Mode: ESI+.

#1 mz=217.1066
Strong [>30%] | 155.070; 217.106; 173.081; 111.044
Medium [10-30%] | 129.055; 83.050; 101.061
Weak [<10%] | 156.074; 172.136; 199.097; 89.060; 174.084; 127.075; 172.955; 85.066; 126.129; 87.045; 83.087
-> The ion is C10H17O5+. tR 5.4 min.
Annotated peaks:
m/z 83.050 C5H7O+ loss of C5H10O4
m/z 89.060 C4H9O2+ loss of C6H8O3
m/z 101.061 C5H9O2+ loss of C5H8O3
m/z 111.044 C6H7O2+ loss of C4H10O3
m/z 127.075 C7H11O2+ loss of C3H6O3
m/z 129.055 C6H9O3+ loss of C4H8O2
m/z 155.070 C8H11O3+ loss of C2H6O2
m/z 173.081 C8H13O4+ loss of C2H4O
m/z 199.097 C10H15O4+ loss of H2O
m/z 217.106 precursor

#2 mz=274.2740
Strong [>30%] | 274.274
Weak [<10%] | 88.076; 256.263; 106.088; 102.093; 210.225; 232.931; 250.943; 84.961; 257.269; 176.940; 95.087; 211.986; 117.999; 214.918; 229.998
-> C16H36NO2+; most likely C16H35NO2 as [M+H]+. No structure assigned. tR 5.0 min.
Possible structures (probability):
0.39 Lauryldiethanolamine, CCCCCCCCCCCCN(CCO)CCO as [M+H]+
0.20 Palmitic acid, CCCCCCCCCCCCCCCC(=O)O as [M+NH4]+
0.41 something else
Annotated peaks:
m/z 88.076 C4H10NO+ loss of C12H26O
m/z 95.087 C7H11+ loss of C9H25NO2
m/z 102.093 C5H12NO+ loss of C11H24O
m/z 106.088 C4H12NO2+ loss of C12H24
m/z 210.225 C14H28N+ loss of C2H8O2
m/z 256.263 C16H34NO+ loss of H2O
m/z 274.274 precursor

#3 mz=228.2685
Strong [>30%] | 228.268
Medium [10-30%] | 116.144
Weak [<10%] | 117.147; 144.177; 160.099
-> The ion is C15H34N+. Likely class: Organonitrogen compounds. tR 5.1 min.
Annotated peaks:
m/z 116.144 C7H18N+ loss of C8H16
m/z 228.268 precursor

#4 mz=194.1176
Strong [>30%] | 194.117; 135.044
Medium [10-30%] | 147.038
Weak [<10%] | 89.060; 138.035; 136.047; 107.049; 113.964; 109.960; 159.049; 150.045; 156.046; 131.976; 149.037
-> The ion is C11H16NO2+. tR 5.2 min.
Annotated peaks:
m/z 107.049 C7H7O+ loss of C4H9NO
m/z 135.044 C8H7O2+ loss of C3H9N
m/z 194.117 precursor

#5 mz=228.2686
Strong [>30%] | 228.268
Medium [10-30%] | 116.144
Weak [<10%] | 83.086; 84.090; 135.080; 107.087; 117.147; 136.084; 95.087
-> The ion is C15H34N+. Likely class: Organonitrogen compounds. tR 5.4 min.
Annotated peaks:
m/z 83.086 C6H11+ loss of C9H23N
m/z 116.144 C7H18N+ loss of C8H16
m/z 228.268 precursor

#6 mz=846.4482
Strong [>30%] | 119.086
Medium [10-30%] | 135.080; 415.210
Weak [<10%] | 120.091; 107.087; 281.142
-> Unknown. tR 5.4 min.

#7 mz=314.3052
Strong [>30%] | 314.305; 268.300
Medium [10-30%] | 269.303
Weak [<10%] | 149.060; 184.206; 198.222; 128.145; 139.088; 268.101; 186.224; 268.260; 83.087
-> C19H40NO2+; most likely C19H39NO2 as [M+H]+. No structure assigned. Likely class: Carboxylic acids and derivatives. tR 5.1 min.
Annotated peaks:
m/z 128.145 C8H18N+ loss of C11H22O2
m/z 184.206 C12H26N+ loss of C7H14O2
m/z 198.222 C13H28N+ loss of C6H12O2
m/z 268.300 C18H38N+ loss of CH2O2
m/z 314.305 precursor

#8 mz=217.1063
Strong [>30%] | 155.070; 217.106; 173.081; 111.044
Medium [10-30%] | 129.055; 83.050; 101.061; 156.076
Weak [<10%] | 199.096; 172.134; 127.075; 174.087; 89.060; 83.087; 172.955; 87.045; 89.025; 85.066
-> The ion is C10H17O5+. tR 5.3 min.
Annotated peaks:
m/z 83.050 C5H7O+ loss of C5H10O4
m/z 89.060 C4H9O2+ loss of C6H8O3
m/z 101.061 C5H9O2+ loss of C5H8O3
m/z 111.044 C6H7O2+ loss of C4H10O3
m/z 127.075 C7H11O2+ loss of C3H6O3
m/z 129.055 C6H9O3+ loss of C4H8O2
m/z 155.070 C8H11O3+ loss of C2H6O2
m/z 173.081 C8H13O4+ loss of C2H4O
m/z 199.096 C10H15O4+ loss of H2O
m/z 217.106 precursor

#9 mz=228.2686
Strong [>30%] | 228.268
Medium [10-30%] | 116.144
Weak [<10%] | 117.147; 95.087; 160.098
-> The ion is C15H34N+. Likely class: Organonitrogen compounds. tR 5.1 min.
Annotated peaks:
m/z 116.144 C7H18N+ loss of C8H16
m/z 228.268 precursor

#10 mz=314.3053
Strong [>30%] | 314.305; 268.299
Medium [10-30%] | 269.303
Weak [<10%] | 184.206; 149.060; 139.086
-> C19H40NO2+; most likely C19H39NO2 as [M+H]+. No structure assigned. Likely class: Carboxylic acids and derivatives. tR 5.0 min.
Annotated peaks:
m/z 184.206 C12H26N+ loss of C7H14O2
m/z 268.299 C18H38N+ loss of CH2O2
m/z 314.305 precursor

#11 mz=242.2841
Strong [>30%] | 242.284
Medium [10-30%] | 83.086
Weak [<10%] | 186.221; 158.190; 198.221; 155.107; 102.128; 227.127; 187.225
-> The ion is C16H36N+. Likely class: Organonitrogen compounds. tR 5.3 min.
Annotated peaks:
m/z 83.086 C6H11+ loss of C10H25N
m/z 102.128 C6H16N+ loss of C10H20
m/z 158.190 C10H24N+ loss of C6H12
m/z 186.221 C12H28N+ loss of C4H8
m/z 198.221 C13H28N+ loss of C3H8
m/z 242.284 precursor

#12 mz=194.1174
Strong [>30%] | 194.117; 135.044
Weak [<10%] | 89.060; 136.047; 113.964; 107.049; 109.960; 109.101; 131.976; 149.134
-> The ion is C11H16NO2+. tR 5.0 min.
Annotated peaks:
m/z 107.049 C7H7O+ loss of C4H9NO
m/z 109.101 C8H13+ loss of C3H3NO2
m/z 135.044 C8H7O2+ loss of C3H9N
m/z 194.117 precursor

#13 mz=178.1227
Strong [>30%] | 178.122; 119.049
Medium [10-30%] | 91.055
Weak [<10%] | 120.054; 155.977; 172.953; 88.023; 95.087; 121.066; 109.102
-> The ion is C11H16NO+. tR 5.2 min.
Annotated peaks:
m/z 91.055 C7H7+ loss of C4H9NO
m/z 95.087 C7H11+ loss of C4H5NO
m/z 119.049 C8H7O+ loss of C3H9N
m/z 121.066 C8H9O+ loss of C3H7N
m/z 178.122 precursor

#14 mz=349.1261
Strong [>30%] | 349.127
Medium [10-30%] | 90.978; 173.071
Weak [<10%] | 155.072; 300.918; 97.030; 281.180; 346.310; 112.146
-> Unknown. tR 5.1 min.

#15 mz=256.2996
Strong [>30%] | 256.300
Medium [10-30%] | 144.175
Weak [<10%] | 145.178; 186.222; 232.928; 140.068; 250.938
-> The ion is C17H38N+. Likely class: Organonitrogen compounds. tR 5.4 min.
Annotated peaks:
m/z 144.175 C9H22N+ loss of C8H16
m/z 186.222 C12H28N+ loss of C5H10
m/z 256.300 precursor

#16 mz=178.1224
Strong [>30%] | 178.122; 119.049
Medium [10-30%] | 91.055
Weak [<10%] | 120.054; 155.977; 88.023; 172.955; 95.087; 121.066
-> The ion is C11H16NO+. tR 5.1 min.
Annotated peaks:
m/z 91.055 C7H7+ loss of C4H9NO
m/z 119.049 C8H7O+ loss of C3H9N
m/z 178.122 precursor

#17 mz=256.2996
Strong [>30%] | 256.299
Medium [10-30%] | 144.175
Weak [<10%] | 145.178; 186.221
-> The ion is C17H38N+. Likely class: Organonitrogen compounds. tR 5.3 min.
Annotated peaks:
m/z 144.175 C9H22N+ loss of C8H16
m/z 186.221 C12H28N+ loss of C5H10
m/z 256.299 precursor

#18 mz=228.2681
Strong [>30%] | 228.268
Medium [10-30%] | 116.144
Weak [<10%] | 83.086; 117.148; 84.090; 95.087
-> The ion is C15H34N+. Likely class: Organonitrogen compounds. tR 5.4 min.
Annotated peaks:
m/z 83.086 C6H11+ loss of C9H23N
m/z 116.144 C7H18N+ loss of C8H16
m/z 228.268 precursor

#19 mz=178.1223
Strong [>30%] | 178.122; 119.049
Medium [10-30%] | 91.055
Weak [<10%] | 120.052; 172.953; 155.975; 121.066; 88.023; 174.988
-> The ion is C11H16NO+. tR 4.9 min.
Annotated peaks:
m/z 91.055 C7H7+ loss of C4H9NO
m/z 119.049 C8H7O+ loss of C3H9N
m/z 121.066 C8H9O+ loss of C3H7N
m/z 178.122 precursor

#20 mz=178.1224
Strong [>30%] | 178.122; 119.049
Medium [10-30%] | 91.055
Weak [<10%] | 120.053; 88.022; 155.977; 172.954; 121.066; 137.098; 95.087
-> The ion is C11H16NO+. tR 5.3 min.
Annotated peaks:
m/z 91.055 C7H7+ loss of C4H9NO
m/z 119.049 C8H7O+ loss of C3H9N
m/z 121.066 C8H9O+ loss of C3H7N
m/z 137.098 C9H13O+ loss of C2H3N
m/z 178.122 precursor

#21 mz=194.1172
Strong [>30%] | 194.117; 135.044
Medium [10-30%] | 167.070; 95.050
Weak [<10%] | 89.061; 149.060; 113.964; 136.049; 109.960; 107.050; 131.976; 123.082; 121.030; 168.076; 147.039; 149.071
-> The ion is C11H16NO2+. tR 5.4 min.
Annotated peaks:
m/z 95.050 C6H7O+ loss of C5H9NO
m/z 107.050 C7H7O+ loss of C4H9NO
m/z 123.082 C8H11O+ loss of C3H5NO
m/z 135.044 C8H7O2+ loss of C3H9N
m/z 149.060 C9H9O2+ loss of C2H7N
m/z 194.117 precursor

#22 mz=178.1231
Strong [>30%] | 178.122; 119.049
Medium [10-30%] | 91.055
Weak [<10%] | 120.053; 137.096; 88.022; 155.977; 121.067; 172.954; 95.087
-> The ion is C11H16NO+. tR 5.4 min.
Annotated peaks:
m/z 91.055 C7H7+ loss of C4H9NO
m/z 95.087 C7H11+ loss of C4H5NO
m/z 119.049 C8H7O+ loss of C3H9N
m/z 121.067 C8H9O+ loss of C3H7N
m/z 137.096 C9H13O+ loss of C2H3N
m/z 178.122 precursor

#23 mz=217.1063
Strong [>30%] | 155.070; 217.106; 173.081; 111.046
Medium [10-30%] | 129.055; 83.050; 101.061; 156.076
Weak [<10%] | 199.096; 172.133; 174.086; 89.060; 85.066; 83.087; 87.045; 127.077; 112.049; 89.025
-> The ion is C10H17O5+. tR 5.4 min.
Annotated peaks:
m/z 83.050 C5H7O+ loss of C5H10O4
m/z 85.066 C5H9O+ loss of C5H8O4
m/z 89.060 C4H9O2+ loss of C6H8O3
m/z 101.061 C5H9O2+ loss of C5H8O3
m/z 111.046 C6H7O2+ loss of C4H10O3
m/z 129.055 C6H9O3+ loss of C4H8O2
m/z 155.070 C8H11O3+ loss of C2H6O2
m/z 173.081 C8H13O4+ loss of C2H4O
m/z 199.096 C10H15O4+ loss of H2O
m/z 217.106 precursor

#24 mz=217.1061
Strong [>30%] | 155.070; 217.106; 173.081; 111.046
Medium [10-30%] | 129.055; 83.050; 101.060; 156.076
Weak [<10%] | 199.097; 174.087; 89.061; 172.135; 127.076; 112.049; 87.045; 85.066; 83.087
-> The ion is C10H17O5+. tR 5.0 min.
Annotated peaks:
m/z 83.050 C5H7O+ loss of C5H10O4
m/z 87.045 C4H7O2+ loss of C6H10O3
m/z 89.061 C4H9O2+ loss of C6H8O3
m/z 101.060 C5H9O2+ loss of C5H8O3
m/z 111.046 C6H7O2+ loss of C4H10O3
m/z 127.076 C7H11O2+ loss of C3H6O3
m/z 129.055 C6H9O3+ loss of C4H8O2
m/z 155.070 C8H11O3+ loss of C2H6O2
m/z 173.081 C8H13O4+ loss of C2H4O
m/z 199.097 C10H15O4+ loss of H2O
m/z 217.106 precursor

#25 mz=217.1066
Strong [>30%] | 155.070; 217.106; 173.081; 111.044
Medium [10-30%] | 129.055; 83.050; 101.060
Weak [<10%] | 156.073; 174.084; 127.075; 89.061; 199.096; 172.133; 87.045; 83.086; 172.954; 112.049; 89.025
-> The ion is C10H17O5+. tR 5.2 min.
Annotated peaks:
m/z 83.050 C5H7O+ loss of C5H10O4
m/z 83.086 C6H11+ loss of C4H6O5
m/z 87.045 C4H7O2+ loss of C6H10O3
m/z 89.061 C4H9O2+ loss of C6H8O3
m/z 101.060 C5H9O2+ loss of C5H8O3
m/z 111.044 C6H7O2+ loss of C4H10O3
m/z 127.075 C7H11O2+ loss of C3H6O3
m/z 129.055 C6H9O3+ loss of C4H8O2
m/z 155.070 C8H11O3+ loss of C2H6O2
m/z 173.081 C8H13O4+ loss of C2H4O
m/z 199.096 C10H15O4+ loss of H2O
m/z 217.106 precursor

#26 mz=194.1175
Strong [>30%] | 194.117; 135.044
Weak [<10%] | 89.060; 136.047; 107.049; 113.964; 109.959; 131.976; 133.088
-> The ion is C11H16NO2+. tR 5.1 min.
Annotated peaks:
m/z 107.049 C7H7O+ loss of C4H9NO
m/z 135.044 C8H7O2+ loss of C3H9N
m/z 194.117 precursor

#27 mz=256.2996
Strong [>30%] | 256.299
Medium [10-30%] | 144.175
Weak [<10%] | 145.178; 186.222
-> The ion is C17H38N+. Likely class: Organonitrogen compounds. tR 5.2 min.
Annotated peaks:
m/z 144.175 C9H22N+ loss of C8H16
m/z 186.222 C12H28N+ loss of C5H10
m/z 256.299 precursor

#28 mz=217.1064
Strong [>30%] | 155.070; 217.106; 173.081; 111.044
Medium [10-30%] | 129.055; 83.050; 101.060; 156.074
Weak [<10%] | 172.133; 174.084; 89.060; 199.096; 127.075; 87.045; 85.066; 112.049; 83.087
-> The ion is C10H17O5+. tR 5.1 min.
Annotated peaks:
m/z 83.050 C5H7O+ loss of C5H10O4
m/z 85.066 C5H9O+ loss of C5H8O4
m/z 87.045 C4H7O2+ loss of C6H10O3
m/z 89.060 C4H9O2+ loss of C6H8O3
m/z 101.060 C5H9O2+ loss of C5H8O3
m/z 111.044 C6H7O2+ loss of C4H10O3
m/z 127.075 C7H11O2+ loss of C3H6O3
m/z 129.055 C6H9O3+ loss of C4H8O2
m/z 155.070 C8H11O3+ loss of C2H6O2
m/z 173.081 C8H13O4+ loss of C2H4O
m/z 199.096 C10H15O4+ loss of H2O
m/z 217.106 precursor

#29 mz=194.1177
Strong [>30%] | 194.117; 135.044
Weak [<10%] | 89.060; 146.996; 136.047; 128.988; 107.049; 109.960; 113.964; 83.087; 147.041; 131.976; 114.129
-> The ion is C11H16NO2+. tR 5.3 min.
Annotated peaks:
m/z 107.049 C7H7O+ loss of C4H9NO
m/z 135.044 C8H7O2+ loss of C3H9N
m/z 194.117 precursor

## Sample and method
Species: Homo sapiens
Instrument: Q Exactive
Preparation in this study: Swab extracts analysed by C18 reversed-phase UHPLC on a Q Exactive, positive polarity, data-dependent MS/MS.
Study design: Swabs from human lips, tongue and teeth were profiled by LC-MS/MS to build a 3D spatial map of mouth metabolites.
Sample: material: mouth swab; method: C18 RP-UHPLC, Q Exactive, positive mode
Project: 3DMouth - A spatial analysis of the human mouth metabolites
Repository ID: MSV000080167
